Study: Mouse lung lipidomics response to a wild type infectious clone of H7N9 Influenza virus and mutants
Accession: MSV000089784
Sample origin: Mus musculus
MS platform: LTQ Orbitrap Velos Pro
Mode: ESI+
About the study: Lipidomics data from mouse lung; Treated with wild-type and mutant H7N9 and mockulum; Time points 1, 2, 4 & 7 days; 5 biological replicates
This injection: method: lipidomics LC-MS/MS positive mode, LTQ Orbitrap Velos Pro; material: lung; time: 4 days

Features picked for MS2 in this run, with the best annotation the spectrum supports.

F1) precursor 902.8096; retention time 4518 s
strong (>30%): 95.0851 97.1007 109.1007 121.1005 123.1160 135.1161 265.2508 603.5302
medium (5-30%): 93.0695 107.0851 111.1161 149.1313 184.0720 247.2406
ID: [M+NH4]+ of TG 54:3, C57H104O6 (rule-based lipid annotation).
Fragment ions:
  603.5302: C39H71O4+
  265.2508: C18H33O+
  247.2406: C18H31+
  149.1313: C11H17+
  135.1161: C10H15+
  123.1160: C9H15+
  121.1005: C9H13+
  111.1161: C8H15+
  109.1007: C8H13+
  107.0851: C8H11+
  97.1007: C7H13+
  95.0851: C7H11+
  93.0695: C7H9+

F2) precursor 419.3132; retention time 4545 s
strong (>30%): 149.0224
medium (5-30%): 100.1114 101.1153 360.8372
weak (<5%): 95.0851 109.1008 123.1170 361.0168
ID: Ion C26H43O4+, likely [M+H]+ of C26H42O4; structure open.
Structure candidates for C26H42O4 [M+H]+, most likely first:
  Diisononyl phthalate, CC(C)CCCCCCOC(=O)c1ccccc1C(=O)OCCCCCCC(C)C, p=30%
  Octyl decyl phthalate, CCCCCCCCCCOC(=O)c1ccccc1C(=O)OCCCCCCCC, p=4%
  Dinonyl phthalate, CCCCCCCCCOC(=O)c1ccccc1C(=O)OCCCCCCCCC, p=3%
  other, p=63%
Fragment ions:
  149.0224: C8H5O3+

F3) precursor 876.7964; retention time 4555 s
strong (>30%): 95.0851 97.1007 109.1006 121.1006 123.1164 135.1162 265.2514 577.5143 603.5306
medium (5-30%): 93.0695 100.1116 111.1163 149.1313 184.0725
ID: Composition C55H106NO6+; not identified further.
Fragment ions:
  603.5306: C39H71O4+
  577.5143: C37H69O4+
  265.2514: C18H33O+
  184.0725: C9H12O4+•
  149.1313: C11H17+
  135.1162: C10H15+
  123.1164: C9H15+
  121.1006: C9H13+
  111.1163: C8H15+
  109.1006: C8H13+
  97.1007: C7H13+
  95.0851: C7H11+
  93.0695: C7H9+

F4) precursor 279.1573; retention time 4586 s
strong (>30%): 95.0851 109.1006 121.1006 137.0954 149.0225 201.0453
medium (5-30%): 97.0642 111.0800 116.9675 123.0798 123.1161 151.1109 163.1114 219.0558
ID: Ion C16H23O4+, likely [M+H]+ of C16H22O4; structure open. Likely class: Benzene and substituted derivatives.
Structure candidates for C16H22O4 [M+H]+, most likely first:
  Dibutyl phthalate, CCCCOC(=O)c1ccccc1C(=O)OCCCC, p=20%
  Diisobutyl phthalate, CC(C)COC(=O)c1ccccc1C(=O)OCC(C)C, p=6%
  MEHP, CCCCC(CC)COC(=O)c1ccccc1C(=O)O, p=3%
  other, p=71%
Fragment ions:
  163.1114: C11H15O+
  151.1109: C10H15O+
  149.0225: C8H5O3+
  137.0954: C9H13O+
  123.1161: C9H15+
  123.0798: C8H11O+
  121.1006: C9H13+
  111.0800: C7H11O+
  109.1006: C8H13+
  97.0642: C6H9O+
  95.0851: C7H11+

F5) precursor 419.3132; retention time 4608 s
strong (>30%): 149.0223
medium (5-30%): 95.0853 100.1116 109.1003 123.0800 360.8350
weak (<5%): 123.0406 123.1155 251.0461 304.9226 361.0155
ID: Ion C26H43O4+, likely [M+H]+ of C26H42O4; structure open.
Structure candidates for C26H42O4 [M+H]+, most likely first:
  Diisononyl phthalate, CC(C)CCCCCCOC(=O)c1ccccc1C(=O)OCCCCCCC(C)C, p=30%
  Octyl decyl phthalate, CCCCCCCCCCOC(=O)c1ccccc1C(=O)OCCCCCCCC, p=4%
  Dinonyl phthalate, CCCCCCCCCOC(=O)c1ccccc1C(=O)OCCCCCCCCC, p=3%
  other, p=63%
Fragment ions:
  149.0223: C8H5O3+
  123.0800: C8H11O+
  109.1003: C8H13+
  95.0853: C7H11+

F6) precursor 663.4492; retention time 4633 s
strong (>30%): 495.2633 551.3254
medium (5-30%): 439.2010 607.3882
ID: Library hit: Tris(2,4-di-tert-butylphenyl)phosphate; C42H63O4P; [M+H]+; CC(C)(C)c1ccc(OP(=O)(Oc2ccc(C(C)(C)C)cc2C(C)(C)C)Oc2ccc(C(C)(C)C)cc2C(C)(C)C)c(C(C)(C)C)c1. No standard was run, so an isomer is possible.
Fragment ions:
  607.3882: C38H56O4P+
  551.3254: C34H48O4P+
  495.2633: C30H40O4P+
  439.2010: C26H32O4P+

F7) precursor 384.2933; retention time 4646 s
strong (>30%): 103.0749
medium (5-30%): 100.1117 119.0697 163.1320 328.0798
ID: Ion C18H42NO7+, likely [M+NH4]+ of C18H38O7; structure open.
Structure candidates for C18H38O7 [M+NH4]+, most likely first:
  CCCCOCCOCCOCOCOCCOCCOCCCC (in silico), p=21%
  other, p=79%
Fragment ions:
  163.1320: C8H19O3+
  119.0697: C5H11O3+
  103.0749: C5H11O2+

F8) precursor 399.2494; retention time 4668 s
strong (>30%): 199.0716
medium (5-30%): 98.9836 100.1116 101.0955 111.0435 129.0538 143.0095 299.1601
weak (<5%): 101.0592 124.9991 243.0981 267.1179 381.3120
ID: [M+H]+ of C18H39O7P. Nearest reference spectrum Tri(butoxyethyl)phosphate, CCCCOCCOP(=O)(OCCOCCCC)OCCOCCCC; the fit is partial, so an isomer is as likely.
Fragment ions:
  299.1601: C12H28O6P+
  243.0981: C8H20O6P+
  199.0716: C6H16O5P+
  143.0095: C2H8O5P+
  124.9991: C2H6O4P+
  101.0955: C6H13O+
  98.9836: H4O4P+

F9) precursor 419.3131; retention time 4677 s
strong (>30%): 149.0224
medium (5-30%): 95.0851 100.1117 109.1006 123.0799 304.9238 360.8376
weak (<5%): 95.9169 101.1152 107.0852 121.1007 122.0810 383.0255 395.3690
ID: Ion C26H43O4+, likely [M+H]+ of C26H42O4; structure open.
Structure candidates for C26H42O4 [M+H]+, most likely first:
  Diisononyl phthalate, CC(C)CCCCCCOC(=O)c1ccccc1C(=O)OCCCCCCC(C)C, p=30%
  Octyl decyl phthalate, CCCCCCCCCCOC(=O)c1ccccc1C(=O)OCCCCCCCC, p=4%
  Dinonyl phthalate, CCCCCCCCCOC(=O)c1ccccc1C(=O)OCCCCCCCCC, p=3%
  other, p=63%
Fragment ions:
  149.0224: C8H5O3+
  123.0799: C8H11O+
  121.1007: C9H13+
  109.1006: C8H13+
  95.0851: C7H11+

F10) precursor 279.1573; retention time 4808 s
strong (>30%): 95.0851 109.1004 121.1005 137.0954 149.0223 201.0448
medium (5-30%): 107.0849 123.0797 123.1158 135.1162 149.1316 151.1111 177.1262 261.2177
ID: Ion C16H23O4+, likely [M+H]+ of C16H22O4; structure open. Likely class: Benzene and substituted derivatives.
Structure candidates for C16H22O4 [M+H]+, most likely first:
  Dibutyl phthalate, CCCCOC(=O)c1ccccc1C(=O)OCCCC, p=30%
  Diisobutyl phthalate, CC(C)COC(=O)c1ccccc1C(=O)OCC(C)C, p=7%
  MEHP, CCCCC(CC)COC(=O)c1ccccc1C(=O)O, p=3%
  other, p=60%
Fragment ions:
  177.1262: C12H17O+
  151.1111: C10H15O+
  149.1316: C11H17+
  149.0223: C8H5O3+
  137.0954: C9H13O+
  135.1162: C10H15+
  123.1158: C9H15+
  123.0797: C8H11O+
  121.1005: C9H13+
  109.1004: C8H13+
  107.0849: C8H11+
  95.0851: C7H11+

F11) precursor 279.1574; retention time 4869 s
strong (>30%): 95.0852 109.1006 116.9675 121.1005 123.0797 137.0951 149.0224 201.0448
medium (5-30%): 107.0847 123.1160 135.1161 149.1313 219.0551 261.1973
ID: Composition C16H23O4+; not identified further. Likely class: Benzene and substituted derivatives.
Structure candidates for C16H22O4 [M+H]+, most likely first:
  Dibutyl phthalate, CCCCOC(=O)c1ccccc1C(=O)OCCCC, p=12%
  other, p=88%
Fragment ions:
  149.1313: C11H17+
  149.0224: C8H5O3+
  137.0951: C9H13O+
  135.1161: C10H15+
  123.1160: C9H15+
  123.0797: C8H11O+
  121.1005: C9H13+
  109.1006: C8H13+
  107.0847: C8H11+
  95.0852: C7H11+

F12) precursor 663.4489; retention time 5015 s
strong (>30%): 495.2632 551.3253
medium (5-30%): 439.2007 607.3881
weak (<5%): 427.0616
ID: [M+H]+ of Tris(2,4-di-tert-butylphenyl)phosphate (C42H63O4P); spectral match. CC(C)(C)c1ccc(OP(=O)(Oc2ccc(C(C)(C)C)cc2C(C)(C)C)Oc2ccc(C(C)(C)C)cc2C(C)(C)C)c(C(C)(C)C)c1.
Fragment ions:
  607.3881: C38H56O4P+
  551.3253: C34H48O4P+
  495.2632: C30H40O4P+
  439.2007: C26H32O4P+

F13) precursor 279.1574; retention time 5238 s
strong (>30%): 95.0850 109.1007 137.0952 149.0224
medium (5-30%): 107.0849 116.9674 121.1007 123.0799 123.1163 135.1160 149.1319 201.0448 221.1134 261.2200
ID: Composition C16H23O4+; not identified further.
Fragment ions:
  149.1319: C11H17+
  149.0224: C8H5O3+
  137.0952: C9H13O+
  135.1160: C10H15+
  123.1163: C9H15+
  123.0799: C8H11O+
  121.1007: C9H13+
  109.1007: C8H13+
  107.0849: C8H11+
  95.0850: C7H11+

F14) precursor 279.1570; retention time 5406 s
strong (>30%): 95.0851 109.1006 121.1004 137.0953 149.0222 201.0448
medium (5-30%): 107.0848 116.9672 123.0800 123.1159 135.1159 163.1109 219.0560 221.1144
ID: Ion C16H23O4+, likely [M+H]+ of C16H22O4; structure open. Likely class: Benzene and substituted derivatives.
Structure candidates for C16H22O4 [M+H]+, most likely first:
  Dibutyl phthalate, CCCCOC(=O)c1ccccc1C(=O)OCCCC, p=30%
  Diisobutyl phthalate, CC(C)COC(=O)c1ccccc1C(=O)OCC(C)C, p=5%
  other, p=65%
Fragment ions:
  163.1109: C11H15O+
  149.0222: C8H5O3+
  137.0953: C9H13O+
  135.1159: C10H15+
  123.1159: C9H15+
  123.0800: C8H11O+
  121.1004: C9H13+
  109.1006: C8H13+
  107.0848: C8H11+
  95.0851: C7H11+
